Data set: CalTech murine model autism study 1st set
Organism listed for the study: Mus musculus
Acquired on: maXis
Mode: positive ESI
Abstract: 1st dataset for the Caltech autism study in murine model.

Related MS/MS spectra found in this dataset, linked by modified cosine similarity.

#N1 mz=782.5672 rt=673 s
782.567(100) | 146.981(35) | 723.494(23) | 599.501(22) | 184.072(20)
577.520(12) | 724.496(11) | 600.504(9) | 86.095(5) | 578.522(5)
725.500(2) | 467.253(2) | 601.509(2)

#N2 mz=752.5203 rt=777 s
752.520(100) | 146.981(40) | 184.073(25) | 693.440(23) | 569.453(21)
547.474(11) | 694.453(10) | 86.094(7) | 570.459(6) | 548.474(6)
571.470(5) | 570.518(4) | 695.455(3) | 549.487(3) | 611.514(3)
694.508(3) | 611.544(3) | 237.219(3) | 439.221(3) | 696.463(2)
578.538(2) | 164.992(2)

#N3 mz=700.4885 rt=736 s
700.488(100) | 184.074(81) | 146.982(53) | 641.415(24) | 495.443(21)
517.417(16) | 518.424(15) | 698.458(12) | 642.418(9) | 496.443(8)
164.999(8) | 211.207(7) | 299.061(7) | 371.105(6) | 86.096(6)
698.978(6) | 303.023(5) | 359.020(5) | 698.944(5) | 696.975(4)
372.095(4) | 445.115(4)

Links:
N1 vs N2: delta m/z 30.047, +C2H6
N1 vs N3: delta m/z 82.079, +C6H10

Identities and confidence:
N1: Lipid PC 34:1 (C42H82NO8P, [M+Na]+); chains and positions are not fixed. Estimated probability 0.94.
N2: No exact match. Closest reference: PC 34:1 ([M+Na]+ 782.5670), shifted by -30.0470 (-C2H6). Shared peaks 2, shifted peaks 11. Formula C40H76NO8P, [M+Na]+. The scaffold is a hypothesis.
N3: The ion is C36H72NNaO8P+. Likely class: Glycerophospholipids.
